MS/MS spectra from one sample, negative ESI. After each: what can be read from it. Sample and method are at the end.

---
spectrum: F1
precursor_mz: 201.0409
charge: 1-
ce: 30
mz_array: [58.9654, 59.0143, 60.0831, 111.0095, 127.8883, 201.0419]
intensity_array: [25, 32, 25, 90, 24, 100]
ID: Composition C8H9O6-; not identified further. Observed at 1.6 min.
Structure candidates for C8H10O6 [M-H]-, most likely first: 2-(1,2-dihydroxypropyl)-1,3-dioxepine-4,7-dione, CC(O)C(O)C1OC(=O)C=CC(=O)O1, p=26%; 2-[2-(2-ethoxy-2-oxoethyl)-3-oxooxiran-2-yl]acetic acid, CCOC(=O)CC1(CC(=O)O)OC1=O, p=11%; [5-(2-hydroxyethyl)-2-oxo-1,3-dioxol-4-yl]methyl acetate, CC(=O)OCc1oc(=O)oc1CCO, p=9%; other, p=54%
Assigned peaks: 59.0143 C2H3O2-; 111.0095 C5H3O3- loss of C3H6O3; 201.0419 C8H9O6- (precursor)

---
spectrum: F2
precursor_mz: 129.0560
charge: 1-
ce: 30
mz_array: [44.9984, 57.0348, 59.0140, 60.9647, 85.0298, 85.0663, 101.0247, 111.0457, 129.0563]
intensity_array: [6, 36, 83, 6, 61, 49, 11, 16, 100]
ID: Composition C6H9O3-; not identified further. Observed at 1.7 min.
Assigned peaks: 44.9984 CHO2- loss of C5H8O; 57.0348 C3H5O- loss of C3H4O2; 59.0140 C2H3O2- loss of C4H6O; 85.0298 C4H5O2- loss of C2H4O; 85.0663 C5H9O- loss of CO2; 101.0247 C4H5O3- loss of C2H4; 111.0457 C6H7O2- loss of H2O; 129.0563 C6H9O3- (precursor)

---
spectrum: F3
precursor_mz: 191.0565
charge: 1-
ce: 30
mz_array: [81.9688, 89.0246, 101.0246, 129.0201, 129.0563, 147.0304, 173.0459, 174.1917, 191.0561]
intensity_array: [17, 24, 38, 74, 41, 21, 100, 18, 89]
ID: Composition C7H11O6-; not identified further. Observed at 1.7 min.
Assigned peaks: 89.0246 C3H5O3-; 101.0246 C4H5O3- loss of C3H6O3; 129.0201 C5H5O4- loss of C2H6O2; 129.0563 C6H9O3- loss of CH2O3; 147.0304 C5H7O5- loss of C2H4O; 173.0459 C7H9O5- loss of H2O; 191.0561 C7H11O6- (precursor)

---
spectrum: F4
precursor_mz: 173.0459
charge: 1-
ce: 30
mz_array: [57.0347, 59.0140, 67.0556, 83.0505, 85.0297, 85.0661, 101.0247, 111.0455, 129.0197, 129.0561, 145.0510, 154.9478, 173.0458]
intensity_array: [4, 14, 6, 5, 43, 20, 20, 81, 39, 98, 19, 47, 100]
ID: Ion C7H9O5-, likely [M-H]- of C7H10O5; structure open. Observed at 1.7 min.
Structure candidates for C7H10O5 [M-H]-, most likely first: 2-Oxoheptanedioic acid, O=C(O)CCCCC(=O)C(=O)O, p=30%; C=C(C(=O)O)C(O)CCC(=O)O (in silico), p=5%; 2-(2-oxoethyl)pentanedioic acid, O=CCC(CCC(=O)O)C(=O)O, p=4%; O=C(O)CCC1OC(=O)CC1O (in silico), p=3%; other, p=58%
Assigned peaks: 57.0347 C3H5O-; 59.0140 C2H3O2-; 67.0556 C5H7-; 83.0505 C5H7O- loss of C2H2O4; 85.0297 C4H5O2- loss of C3H4O3; 85.0661 C5H9O- loss of C2O4; 101.0247 C4H5O3- loss of C3H4O2; 111.0455 C6H7O2- loss of CH2O3; 129.0197 C5H5O4- loss of C2H4O; 129.0561 C6H9O3- loss of CO2; 145.0510 C6H9O4- loss of CO; 173.0458 C7H9O5- (precursor)

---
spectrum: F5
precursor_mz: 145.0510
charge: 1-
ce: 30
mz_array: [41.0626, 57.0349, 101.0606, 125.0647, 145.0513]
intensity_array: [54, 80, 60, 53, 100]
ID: Composition C6H9O4-; not identified further. Observed at 1.7 min.
Assigned peaks: 57.0349 C3H5O- loss of C3H4O3; 101.0606 C5H9O2- loss of CO2; 145.0513 C6H9O4- (precursor)

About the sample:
Mass spectrometer: Thermo Orbitrap Exploris 120
Treatment: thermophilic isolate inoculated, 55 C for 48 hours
Material: sterilized milk culture
Method: negative ion mode
Strain: isolate CR2
Group: thermophile
Sample metadata: chromatography: Reversed phase; ACQUITY UPLC HSS T3 (150 x 2.1mm,1.8um)
Project: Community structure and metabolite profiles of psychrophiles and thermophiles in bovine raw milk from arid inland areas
